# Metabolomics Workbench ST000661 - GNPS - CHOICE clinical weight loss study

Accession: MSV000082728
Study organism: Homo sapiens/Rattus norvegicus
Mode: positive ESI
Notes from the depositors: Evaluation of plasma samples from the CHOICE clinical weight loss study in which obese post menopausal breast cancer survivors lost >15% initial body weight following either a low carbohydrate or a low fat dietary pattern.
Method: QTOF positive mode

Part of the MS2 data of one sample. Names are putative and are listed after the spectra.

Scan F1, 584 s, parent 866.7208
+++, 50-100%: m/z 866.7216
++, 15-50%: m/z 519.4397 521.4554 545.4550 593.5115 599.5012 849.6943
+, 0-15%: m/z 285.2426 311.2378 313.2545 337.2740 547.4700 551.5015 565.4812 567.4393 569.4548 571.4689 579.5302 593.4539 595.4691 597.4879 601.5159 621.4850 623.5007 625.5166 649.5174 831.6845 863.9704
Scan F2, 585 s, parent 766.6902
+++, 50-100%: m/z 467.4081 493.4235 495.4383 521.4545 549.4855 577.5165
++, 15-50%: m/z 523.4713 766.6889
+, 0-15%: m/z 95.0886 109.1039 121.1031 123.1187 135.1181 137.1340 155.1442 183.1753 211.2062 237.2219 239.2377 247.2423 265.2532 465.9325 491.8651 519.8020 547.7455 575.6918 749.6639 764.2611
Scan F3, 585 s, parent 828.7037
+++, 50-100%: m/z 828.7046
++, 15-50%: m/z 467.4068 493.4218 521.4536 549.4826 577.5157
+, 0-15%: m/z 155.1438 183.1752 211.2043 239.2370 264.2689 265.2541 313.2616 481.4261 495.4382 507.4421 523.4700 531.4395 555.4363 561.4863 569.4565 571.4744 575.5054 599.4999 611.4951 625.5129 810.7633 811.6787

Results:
F1 (866.7208): [M+NH4]+ of TG 52:7, C55H92O6 (rule-based lipid annotation).
Fragment ions: 866.7216 = C55H96NO6+ precursor; 849.6943 = C55H93O6+ (loss of NH3); 831.6845 = C55H91O5+ (loss of H2O + NH3); 649.5174 = C43H69O4+; 597.4879 = C39H65O4+; 569.4548 = C37H61O4+; 567.4393 = C37H59O4+; 565.4812 = C35H65O5+; 545.4550 = C35H61O4+; 521.4554 = C33H61O4+; 519.4397 = C33H59O4+; 337.2740 = C21H37O3+; 313.2545 = C22H33O+; 311.2378 = C22H31O+; 285.2426 = C17H33O3+
F2 (766.6902): Lipid: TG 44:1 (C47H88O6, [M+NH4]+).
Fragment ions: 766.6889 = C47H92NO6+ precursor; 749.6639 = C47H89O6+ (loss of NH3); 523.4713 = C33H63O4+; 265.2532 = C18H33O+
F3 (828.7037): Level 3: TG 49:5 | C52H90O6 | [M+NH4]+. Sum composition; the individual chains are not resolved.
Fragment ions: 828.7046 = C52H94NO6+ precursor; 811.6787 = C52H91O6+ (loss of NH3); 611.4951 = C39H65NO4+•; 575.5054 = C37H67O4+; 571.4744 = C37H63O4+; 569.4565 = C37H61O4+; 561.4863 = C36H65O4+; 531.4395 = C34H59O4+; 507.4421 = C32H59O4+; 481.4261 = C30H57O4+; 265.2541 = C18H33O+; 264.2689 = C18H34N+; 239.2370 = C16H31O+; 183.1752 = C12H23O+; 155.1438 = C10H19O+
